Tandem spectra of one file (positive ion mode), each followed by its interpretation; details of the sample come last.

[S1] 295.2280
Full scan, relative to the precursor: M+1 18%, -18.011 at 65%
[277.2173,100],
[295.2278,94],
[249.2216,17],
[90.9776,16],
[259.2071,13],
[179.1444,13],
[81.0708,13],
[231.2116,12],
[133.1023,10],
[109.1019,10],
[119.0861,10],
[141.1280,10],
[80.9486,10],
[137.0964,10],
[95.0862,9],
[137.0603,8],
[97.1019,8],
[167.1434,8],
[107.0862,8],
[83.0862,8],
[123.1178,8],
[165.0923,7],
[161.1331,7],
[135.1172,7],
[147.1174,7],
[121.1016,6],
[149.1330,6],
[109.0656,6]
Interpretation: The ion is C18H31O3+. RT 16.4 min. Collision energy 25.
Peak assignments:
- 295.2278 C18H31O3+ (precursor)
- 277.2173 C18H29O2+
- 259.2071 C18H27O+
- 179.1444 C12H19O+
- 167.1434 C11H19O+
- 165.0923 C10H13O2+
- 161.1331 C12H17+
- 149.1330 C11H17+
- 147.1174 C11H15+
- 141.1280 C9H17O+
- 137.0964 C9H13O+
- 137.0603 C8H9O2+
- 135.1172 C10H15+
- 133.1023 C10H13+
- 123.1178 C9H15+
- 121.1016 C9H13+
- 119.0861 C9H11+
- 109.1019 C8H13+
- 109.0656 C7H9O+
- 107.0862 C8H11+
- 97.1019 C7H13+
- 95.0862 C7H11+
- 83.0862 C6H11+
- 81.0708 C6H9+

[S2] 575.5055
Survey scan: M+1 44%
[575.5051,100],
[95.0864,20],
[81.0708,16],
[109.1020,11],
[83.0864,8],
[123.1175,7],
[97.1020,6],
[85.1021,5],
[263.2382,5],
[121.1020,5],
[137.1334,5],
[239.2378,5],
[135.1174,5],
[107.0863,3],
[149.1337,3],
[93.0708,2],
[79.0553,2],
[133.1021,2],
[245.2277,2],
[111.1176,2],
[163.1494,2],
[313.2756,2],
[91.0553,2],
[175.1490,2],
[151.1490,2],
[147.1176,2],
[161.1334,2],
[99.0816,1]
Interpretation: The ion is C37H67O4+. Likely class: Glycerolipids. RT 16.5 min. Collision energy 25.
Peak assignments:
- 575.5051 C37H67O4+ (precursor)
- 313.2756 C19H37O3+
- 263.2382 C18H31O+
- 245.2277 C18H29+
- 175.1490 C13H19+
- 163.1494 C12H19+
- 161.1334 C12H17+
- 151.1490 C11H19+
- 149.1337 C11H17+
- 147.1176 C11H15+
- 137.1334 C10H17+
- 135.1174 C10H15+
- 133.1021 C10H13+
- 123.1175 C9H15+
- 121.1020 C9H13+
- 111.1176 C8H15+
- 109.1020 C8H13+
- 107.0863 C8H11+
- 99.0816 C6H11O+
- 97.1020 C7H13+
- 95.0864 C7H11+
- 93.0708 C7H9+
- 91.0553 C7H7+
- 85.1021 C6H13+
- 83.0864 C6H11+
- 81.0708 C6H9+
- 79.0553 C6H7+

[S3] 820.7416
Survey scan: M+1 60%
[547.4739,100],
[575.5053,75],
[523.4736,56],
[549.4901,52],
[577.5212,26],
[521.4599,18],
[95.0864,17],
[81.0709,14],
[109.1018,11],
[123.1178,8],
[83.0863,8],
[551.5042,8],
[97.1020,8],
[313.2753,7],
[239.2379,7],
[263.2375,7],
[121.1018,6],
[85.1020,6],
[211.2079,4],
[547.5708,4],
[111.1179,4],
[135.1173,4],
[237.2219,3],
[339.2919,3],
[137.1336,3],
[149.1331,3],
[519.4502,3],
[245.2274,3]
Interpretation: [M+NH4]+ of TG 48:2, C51H94O6 (rule-based lipid annotation). Only the total of carbons and double bonds is known. RT 16.5 min. Collision energy 25.
Peak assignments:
- 549.4901 C35H65O4+
- 521.4599 C33H61O4+
- 313.2753 C19H37O3+
- 239.2379 C16H31O+
- 211.2079 C14H27O+
- 123.1178 C9H15+
- 121.1018 C9H13+
- 109.1018 C8H13+
- 97.1020 C7H13+
- 95.0864 C7H11+
- 85.1020 C6H13+
- 83.0863 C6H11+
- 81.0709 C6H9+

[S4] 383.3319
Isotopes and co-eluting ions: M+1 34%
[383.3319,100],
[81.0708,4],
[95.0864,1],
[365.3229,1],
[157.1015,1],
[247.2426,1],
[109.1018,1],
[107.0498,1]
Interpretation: The ion is C27H43O+. Likely class: Steroids and steroid derivatives. RT 16.5 min. Collision energy 25.
Peak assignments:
- 383.3319 C27H43O+ (precursor)
- 365.3229 C27H41+
- 157.1015 C12H13+
- 109.1018 C8H13+
- 107.0498 C7H7O+
- 95.0864 C7H11+
- 81.0708 C6H9+

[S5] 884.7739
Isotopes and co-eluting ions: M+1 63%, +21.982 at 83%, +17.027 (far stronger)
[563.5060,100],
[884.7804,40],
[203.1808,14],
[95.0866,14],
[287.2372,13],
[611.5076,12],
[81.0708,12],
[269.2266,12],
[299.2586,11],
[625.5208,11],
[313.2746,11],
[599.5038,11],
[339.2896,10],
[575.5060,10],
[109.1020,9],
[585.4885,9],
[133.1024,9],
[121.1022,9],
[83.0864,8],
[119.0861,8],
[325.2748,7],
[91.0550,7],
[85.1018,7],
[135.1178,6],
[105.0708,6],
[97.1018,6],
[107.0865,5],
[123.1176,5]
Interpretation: Lipid: TG 53:5 (C56H98O6, [M+NH4]+). RT 16.5 min. Collision energy 25.
Peak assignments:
- 884.7804 C56H102NO6+ (precursor)
- 611.5076 C40H67O4+
- 575.5060 C37H67O4+
- 563.5060 C36H67O4+
- 203.1808 C15H23+
- 135.1178 C10H15+
- 133.1024 C10H13+
- 123.1176 C9H15+
- 121.1022 C9H13+
- 119.0861 C9H11+
- 109.1020 C8H13+
- 107.0865 C8H11+
- 105.0708 C8H9+
- 97.1018 C7H13+
- 95.0866 C7H11+
- 91.0550 C7H7+
- 85.1018 C6H13+
- 83.0864 C6H11+
- 81.0708 C6H9+

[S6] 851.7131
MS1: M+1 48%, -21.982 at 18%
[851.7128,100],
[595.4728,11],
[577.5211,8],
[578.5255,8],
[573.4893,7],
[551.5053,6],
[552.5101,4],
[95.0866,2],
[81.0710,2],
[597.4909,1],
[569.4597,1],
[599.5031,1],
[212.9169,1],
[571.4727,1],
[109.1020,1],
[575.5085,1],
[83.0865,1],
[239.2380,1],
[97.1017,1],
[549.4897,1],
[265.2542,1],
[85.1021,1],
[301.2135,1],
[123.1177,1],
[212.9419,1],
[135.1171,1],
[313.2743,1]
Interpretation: Likely formula C53H96O6 ([M+Na]+, ion C53H96NaO6+). Likely class: Glycerolipids. RT 16.6 min. Collision energy 25.
Peak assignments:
- 851.7128 C53H96NaO6+ (precursor)
- 595.4728 C37H64NaO4+
- 577.5211 C35H70NaO4+
- 575.5085 C37H67O4+
- 573.4893 C35H66NaO4+
- 571.4727 C35H64NaO4+
- 551.5053 C33H68NaO4+
- 549.4897 C33H66NaO4+
- 265.2542 C18H33O+
- 239.2380 C16H31O+
- 135.1171 C10H15+
- 123.1177 C9H15+
- 109.1020 C8H13+
- 97.1017 C7H13+
- 95.0866 C7H11+
- 85.1021 C6H13+
- 83.0865 C6H11+
- 81.0710 C6H9+

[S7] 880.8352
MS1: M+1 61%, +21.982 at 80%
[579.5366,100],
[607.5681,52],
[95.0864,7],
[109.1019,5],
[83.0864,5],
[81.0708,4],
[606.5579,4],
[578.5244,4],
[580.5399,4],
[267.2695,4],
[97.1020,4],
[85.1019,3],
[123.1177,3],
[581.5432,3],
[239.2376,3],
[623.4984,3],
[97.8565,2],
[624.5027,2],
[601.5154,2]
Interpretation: Lipid: TG 52:0 (C55H106O6, [M+NH4]+). RT 16.6 min. Collision energy 25.
Peak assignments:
- 109.1019 C8H13+
- 95.0864 C7H11+
- 83.0864 C6H11+
- 81.0708 C6H9+

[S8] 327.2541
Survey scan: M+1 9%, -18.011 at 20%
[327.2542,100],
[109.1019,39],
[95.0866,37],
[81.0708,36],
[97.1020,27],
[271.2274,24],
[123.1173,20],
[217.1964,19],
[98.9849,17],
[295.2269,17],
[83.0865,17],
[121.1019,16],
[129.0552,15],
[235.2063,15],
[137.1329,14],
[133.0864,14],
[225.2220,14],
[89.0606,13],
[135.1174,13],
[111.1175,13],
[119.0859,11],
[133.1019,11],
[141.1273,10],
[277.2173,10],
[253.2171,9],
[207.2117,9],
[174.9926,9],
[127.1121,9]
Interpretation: The ion is C19H35O4+. RT 16.6 min. Collision energy 25.
Peak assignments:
- 327.2542 C19H35O4+ (precursor)
- 277.2173 C18H29O2+
- 217.1964 C16H25+
- 207.2117 C15H27+
- 137.1329 C10H17+
- 135.1174 C10H15+
- 133.1019 C10H13+
- 129.0552 C6H9O3+
- 127.1121 C8H15O+
- 123.1173 C9H15+
- 121.1019 C9H13+
- 119.0859 C9H11+
- 111.1175 C8H15+
- 109.1019 C8H13+
- 97.1020 C7H13+
- 95.0866 C7H11+
- 83.0865 C6H11+
- 81.0708 C6H9+

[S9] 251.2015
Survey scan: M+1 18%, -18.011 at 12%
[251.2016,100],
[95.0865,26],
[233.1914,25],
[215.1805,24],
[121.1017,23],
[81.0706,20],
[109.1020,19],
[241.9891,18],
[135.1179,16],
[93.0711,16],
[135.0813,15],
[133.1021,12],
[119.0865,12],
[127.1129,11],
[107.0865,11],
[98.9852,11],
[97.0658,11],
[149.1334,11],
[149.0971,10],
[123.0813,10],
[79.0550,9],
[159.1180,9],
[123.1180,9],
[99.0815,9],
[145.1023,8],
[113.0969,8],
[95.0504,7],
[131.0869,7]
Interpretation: The ion is C16H27O2+. RT 16.6 min. Collision energy 25.
Peak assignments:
- 251.2016 C16H27O2+ (precursor)
- 233.1914 C16H25O+
- 215.1805 C16H23+
- 149.1334 C11H17+
- 149.0971 C10H13O+
- 135.1179 C10H15+
- 135.0813 C9H11O+
- 133.1021 C10H13+
- 131.0869 C10H11+
- 127.1129 C8H15O+
- 123.1180 C9H15+
- 123.0813 C8H11O+
- 121.1017 C9H13+
- 119.0865 C9H11+
- 113.0969 C7H13O+
- 109.1020 C8H13+
- 107.0865 C8H11+
- 99.0815 C6H11O+
- 97.0658 C6H9O+
- 95.0865 C7H11+
- 95.0504 C6H7O+
- 93.0711 C7H9+
- 81.0706 C6H9+
- 79.0550 C6H7+

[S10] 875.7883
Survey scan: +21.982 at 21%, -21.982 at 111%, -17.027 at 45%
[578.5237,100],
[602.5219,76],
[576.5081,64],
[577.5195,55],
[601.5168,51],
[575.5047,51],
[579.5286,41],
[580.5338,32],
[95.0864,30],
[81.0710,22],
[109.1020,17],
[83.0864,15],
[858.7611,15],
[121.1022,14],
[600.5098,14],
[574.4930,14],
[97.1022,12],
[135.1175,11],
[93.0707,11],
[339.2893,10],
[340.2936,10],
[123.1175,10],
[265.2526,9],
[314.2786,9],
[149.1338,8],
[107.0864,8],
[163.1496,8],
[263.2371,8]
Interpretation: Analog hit: TG 50:3 | [M+NH4]+ | delta +29.0265 | +CH3N. (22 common, 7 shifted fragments) That gives C54H99NO6 ([M+NH4]+). The link is tentative. RT 16.6 min. Collision energy 25.
Peak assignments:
- 580.5338 C36H70NO4+
- 577.5195 C32H69N2O6+
- 575.5047 C32H67N2O6+
- 163.1496 C12H19+
- 149.1338 C11H17+
- 135.1175 C10H15+
- 123.1175 C9H15+
- 121.1022 C9H13+
- 109.1020 C8H13+
- 107.0864 C8H11+
- 97.1022 C7H13+
- 95.0864 C7H11+
- 93.0707 C7H9+

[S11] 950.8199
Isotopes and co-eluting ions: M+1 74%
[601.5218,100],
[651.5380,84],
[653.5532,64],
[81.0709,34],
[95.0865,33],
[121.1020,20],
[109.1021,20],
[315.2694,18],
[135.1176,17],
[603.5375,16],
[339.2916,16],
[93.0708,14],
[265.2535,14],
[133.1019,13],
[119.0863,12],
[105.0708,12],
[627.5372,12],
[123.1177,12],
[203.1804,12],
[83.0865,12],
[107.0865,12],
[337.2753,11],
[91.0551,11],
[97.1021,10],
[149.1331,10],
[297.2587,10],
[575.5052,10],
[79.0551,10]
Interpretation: triacylglycerol; TG 58:7; C61H104O6; [M+NH4]+. Sum composition; the individual chains are not resolved. RT 16.7 min. Collision energy 25.
Peak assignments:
- 653.5532 C43H73O4+
- 651.5380 C43H71O4+
- 627.5372 C41H71O4+
- 603.5375 C39H71O4+
- 601.5218 C39H69O4+
- 339.2916 C21H39O3+
- 337.2753 C21H37O3+
- 203.1804 C15H23+
- 149.1331 C11H17+
- 135.1176 C10H15+
- 133.1019 C10H13+
- 123.1177 C9H15+
- 121.1020 C9H13+
- 119.0863 C9H11+
- 109.1021 C8H13+
- 107.0865 C8H11+
- 105.0708 C8H9+
- 97.1021 C7H13+
- 95.0865 C7H11+
- 93.0708 C7H9+
- 91.0551 C7H7+
- 83.0865 C6H11+
- 81.0709 C6H9+
- 79.0551 C6H7+

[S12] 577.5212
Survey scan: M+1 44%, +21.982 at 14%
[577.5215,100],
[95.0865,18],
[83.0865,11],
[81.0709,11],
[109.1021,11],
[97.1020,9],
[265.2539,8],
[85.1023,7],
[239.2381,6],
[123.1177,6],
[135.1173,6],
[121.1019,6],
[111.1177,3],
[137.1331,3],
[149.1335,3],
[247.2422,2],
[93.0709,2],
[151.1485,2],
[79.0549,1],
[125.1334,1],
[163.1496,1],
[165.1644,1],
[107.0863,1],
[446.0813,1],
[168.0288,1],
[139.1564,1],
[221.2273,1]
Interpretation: The ion is C37H69O4+. Likely class: Glycerolipids. RT 16.7 min. Collision energy 25.
Peak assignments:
- 577.5215 C37H69O4+ (precursor)
- 265.2539 C18H33O+
- 239.2381 C16H31O+
- 221.2273 C16H29+
- 165.1644 C12H21+
- 163.1496 C12H19+
- 151.1485 C11H19+
- 149.1335 C11H17+
- 137.1331 C10H17+
- 135.1173 C10H15+
- 125.1334 C9H17+
- 123.1177 C9H15+
- 121.1019 C9H13+
- 111.1177 C8H15+
- 109.1021 C8H13+
- 107.0863 C8H11+
- 97.1020 C7H13+
- 95.0865 C7H11+
- 93.0709 C7H9+
- 85.1023 C6H13+
- 83.0865 C6H11+
- 81.0709 C6H9+
- 79.0549 C6H7+

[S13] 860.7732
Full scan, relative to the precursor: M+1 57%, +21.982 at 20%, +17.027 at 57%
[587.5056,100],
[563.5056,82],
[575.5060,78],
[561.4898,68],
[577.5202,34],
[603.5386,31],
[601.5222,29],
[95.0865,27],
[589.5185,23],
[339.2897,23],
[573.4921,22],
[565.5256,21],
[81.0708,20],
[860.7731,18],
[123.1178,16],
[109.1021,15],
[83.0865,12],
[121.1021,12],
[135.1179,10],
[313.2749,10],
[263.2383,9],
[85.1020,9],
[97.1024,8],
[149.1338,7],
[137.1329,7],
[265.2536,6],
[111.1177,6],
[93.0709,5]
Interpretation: Lipid: TG 51:3 (C54H98O6, [M+NH4]+). Only the total of carbons and double bonds is known. RT 16.7 min. Collision energy 25.
Peak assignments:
- 860.7731 C54H102NO6+ (precursor)
- 603.5386 C39H71O4+
- 601.5222 C39H69O4+
- 575.5060 C37H67O4+
- 573.4921 C37H65O4+
- 565.5256 C36H69O4+
- 563.5056 C36H67O4+
- 263.2383 C18H31O+
- 149.1338 C11H17+
- 137.1329 C10H17+
- 135.1179 C10H15+
- 123.1178 C9H15+
- 121.1021 C9H13+
- 111.1177 C8H15+
- 109.1021 C8H13+
- 97.1024 C7H13+
- 95.0865 C7H11+
- 93.0709 C7H9+
- 85.1020 C6H13+
- 83.0865 C6H11+
- 81.0708 C6H9+

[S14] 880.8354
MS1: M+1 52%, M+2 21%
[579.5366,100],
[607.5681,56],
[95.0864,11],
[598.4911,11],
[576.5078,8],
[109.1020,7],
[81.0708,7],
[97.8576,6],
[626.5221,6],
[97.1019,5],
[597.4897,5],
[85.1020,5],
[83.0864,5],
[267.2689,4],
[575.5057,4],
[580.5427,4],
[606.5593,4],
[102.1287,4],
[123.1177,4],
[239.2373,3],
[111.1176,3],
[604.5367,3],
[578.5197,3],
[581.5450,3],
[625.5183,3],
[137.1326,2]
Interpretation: triacylglycerol; TG 52:0; C55H106O6; [M+NH4]+. Sum composition; the individual chains are not resolved. RT 16.7 min. Collision energy 25.
Peak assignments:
- 109.1020 C8H13+
- 97.1019 C7H13+
- 95.0864 C7H11+
- 85.1020 C6H13+
- 83.0864 C6H11+
- 81.0708 C6H9+

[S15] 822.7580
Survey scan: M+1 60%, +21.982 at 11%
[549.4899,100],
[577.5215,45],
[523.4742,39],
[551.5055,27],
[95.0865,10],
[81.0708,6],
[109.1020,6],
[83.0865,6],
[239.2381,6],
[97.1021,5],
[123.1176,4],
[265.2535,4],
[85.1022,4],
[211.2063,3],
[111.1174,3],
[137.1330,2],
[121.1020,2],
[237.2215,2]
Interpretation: [M+NH4]+ of TG 48:1, C51H96O6 (rule-based lipid annotation). RT 16.7 min. Collision energy 25.
Peak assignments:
- 577.5215 C37H69O4+
- 549.4899 C35H65O4+
- 523.4742 C33H63O4+
- 239.2381 C16H31O+
- 123.1176 C9H15+
- 109.1020 C8H13+
- 97.1021 C7H13+
- 95.0865 C7H11+
- 83.0865 C6H11+
- 81.0708 C6H9+

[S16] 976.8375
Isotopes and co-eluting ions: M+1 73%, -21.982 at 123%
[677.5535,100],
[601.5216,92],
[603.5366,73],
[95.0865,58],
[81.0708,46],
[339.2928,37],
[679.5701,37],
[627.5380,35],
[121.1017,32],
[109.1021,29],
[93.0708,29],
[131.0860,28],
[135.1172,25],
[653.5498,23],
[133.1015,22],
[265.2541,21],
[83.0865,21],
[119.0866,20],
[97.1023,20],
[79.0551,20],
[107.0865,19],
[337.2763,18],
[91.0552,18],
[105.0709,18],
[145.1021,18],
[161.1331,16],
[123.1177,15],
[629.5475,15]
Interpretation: Likely formula C63H106O6 ([M+NH4]+, ion C63H110NO6+). Likely class: Glycerolipids. RT 16.7 min. Collision energy 25.
Peak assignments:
- 679.5701 C45H75O4+
- 677.5535 C45H73O4+
- 627.5380 C41H71O4+
- 601.5216 C39H69O4+
- 339.2928 C21H39O3+
- 337.2763 C21H37O3+
- 265.2541 C18H33O+
- 161.1331 C12H17+
- 145.1021 C11H13+
- 135.1172 C10H15+
- 133.1015 C10H13+
- 131.0860 C10H11+
- 123.1177 C9H15+
- 121.1017 C9H13+
- 119.0866 C9H11+
- 109.1021 C8H13+
- 107.0865 C8H11+
- 105.0709 C8H9+
- 97.1023 C7H13+
- 95.0865 C7H11+
- 93.0708 C7H9+
- 91.0552 C7H7+
- 83.0865 C6H11+
- 81.0708 C6H9+
- 79.0551 C6H7+

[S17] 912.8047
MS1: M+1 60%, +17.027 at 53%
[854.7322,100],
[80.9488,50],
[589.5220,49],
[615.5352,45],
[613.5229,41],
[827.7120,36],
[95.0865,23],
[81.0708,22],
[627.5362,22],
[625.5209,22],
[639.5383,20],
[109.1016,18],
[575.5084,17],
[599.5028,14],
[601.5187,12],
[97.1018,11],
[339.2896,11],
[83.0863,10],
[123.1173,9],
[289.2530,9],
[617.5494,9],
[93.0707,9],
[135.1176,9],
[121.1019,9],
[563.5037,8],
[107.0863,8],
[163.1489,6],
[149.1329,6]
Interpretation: The ion is C58H106NO6+. Likely class: Glycerolipids. RT 16.7 min. Collision energy 25.
Peak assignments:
- 854.7322 C54H96NO6+
- 639.5383 C42H71O4+
- 613.5229 C40H69O4+
- 589.5220 C38H69O4+
- 575.5084 C37H67O4+
- 163.1489 C12H19+
- 149.1329 C11H17+
- 135.1176 C10H15+
- 123.1173 C9H15+
- 121.1019 C9H13+
- 109.1016 C8H13+
- 107.0863 C8H11+
- 97.1018 C7H13+
- 95.0865 C7H11+
- 93.0707 C7H9+
- 83.0863 C6H11+
- 81.0708 C6H9+

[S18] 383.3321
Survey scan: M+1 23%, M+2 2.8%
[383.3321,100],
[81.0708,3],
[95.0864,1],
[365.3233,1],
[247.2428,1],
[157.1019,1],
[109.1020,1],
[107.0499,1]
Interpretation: The ion is C27H43O+. Likely class: Steroids and steroid derivatives. RT 16.8 min. Collision energy 25.
Peak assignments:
- 383.3321 C27H43O+ (precursor)
- 365.3233 C27H41+
- 157.1019 C12H13+
- 109.1020 C8H13+
- 107.0499 C7H7O+
- 95.0864 C7H11+
- 81.0708 C6H9+

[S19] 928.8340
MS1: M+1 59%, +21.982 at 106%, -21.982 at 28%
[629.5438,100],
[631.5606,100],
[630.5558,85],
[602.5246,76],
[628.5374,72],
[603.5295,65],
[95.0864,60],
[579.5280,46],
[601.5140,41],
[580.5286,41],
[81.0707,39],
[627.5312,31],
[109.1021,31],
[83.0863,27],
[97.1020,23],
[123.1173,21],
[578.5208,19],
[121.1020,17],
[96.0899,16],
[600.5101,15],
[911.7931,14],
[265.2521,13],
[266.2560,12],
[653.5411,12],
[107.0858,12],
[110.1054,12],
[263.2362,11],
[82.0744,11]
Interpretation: The ion is C59H110NO6+. Likely class: Glycerolipids. RT 16.8 min. Collision energy 25.
Peak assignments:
- 631.5606 C40H73NO4+•
- 629.5438 C40H71NO4+•
- 628.5374 C40H70NO4+
- 603.5295 C38H69NO4+•
- 578.5208 C36H68NO4+
- 123.1173 C9H15+
- 121.1020 C9H13+
- 109.1021 C8H13+
- 107.0858 C8H11+
- 97.1020 C7H13+
- 95.0864 C7H11+
- 83.0863 C6H11+
- 81.0707 C6H9+

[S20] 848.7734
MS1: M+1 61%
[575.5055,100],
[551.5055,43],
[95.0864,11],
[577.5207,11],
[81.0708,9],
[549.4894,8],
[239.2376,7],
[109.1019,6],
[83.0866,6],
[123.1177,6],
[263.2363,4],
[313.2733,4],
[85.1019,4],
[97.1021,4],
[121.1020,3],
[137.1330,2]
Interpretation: Lipid: TG 50:2 (C53H98O6, [M+NH4]+). RT 16.9 min. Collision energy 25.
Peak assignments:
- 123.1177 C9H15+
- 109.1019 C8H13+
- 95.0864 C7H11+
- 83.0866 C6H11+
- 81.0708 C6H9+

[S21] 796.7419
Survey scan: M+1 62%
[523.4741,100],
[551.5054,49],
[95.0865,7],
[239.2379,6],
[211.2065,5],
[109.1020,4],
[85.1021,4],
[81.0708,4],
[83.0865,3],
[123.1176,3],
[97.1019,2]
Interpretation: Lipid: TG 46:0 (C49H94O6, [M+NH4]+). Only the total of carbons and double bonds is known. RT 16.9 min. Collision energy 25.
Peak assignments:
- 239.2379 C16H31O+
- 211.2065 C14H27O+
- 109.1020 C8H13+
- 95.0865 C7H11+

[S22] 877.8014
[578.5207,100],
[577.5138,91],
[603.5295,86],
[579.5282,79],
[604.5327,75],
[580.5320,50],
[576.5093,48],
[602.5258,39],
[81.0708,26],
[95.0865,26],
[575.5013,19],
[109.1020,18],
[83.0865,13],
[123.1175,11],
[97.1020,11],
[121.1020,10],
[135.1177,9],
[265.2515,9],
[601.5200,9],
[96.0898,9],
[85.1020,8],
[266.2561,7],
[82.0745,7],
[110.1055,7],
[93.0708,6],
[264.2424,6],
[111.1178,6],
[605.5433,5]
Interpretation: Best ion formula, uncertain: C54H105N2O6+. This ion alone may not settle the call. RT 16.9 min. Collision energy 25.
Peak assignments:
- 604.5327 C38H70NO4+
- 603.5295 C38H69NO4+•
- 601.5200 C34H69N2O6+
- 578.5207 C36H68NO4+
- 135.1177 C10H15+
- 123.1175 C9H15+
- 121.1020 C9H13+
- 111.1178 C8H15+
- 109.1020 C8H13+
- 97.1020 C7H13+
- 95.0865 C7H11+
- 93.0708 C7H9+
- 85.1020 C6H13+
- 83.0865 C6H11+
- 81.0708 C6H9+

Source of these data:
Species: Mus musculus
Mass spectrometer: Thermo Q Exactive Plus Orbitrap
Sample metadata: treatment: high-fat diet; genotype: wild type; method: positive mode, reversed phase C18; material: liver; time: 16 weeks; chromatography: Reversed phase; ACQUITY UPLC CSH C18 (100 x 2.1mm,1.7um)
Dataset: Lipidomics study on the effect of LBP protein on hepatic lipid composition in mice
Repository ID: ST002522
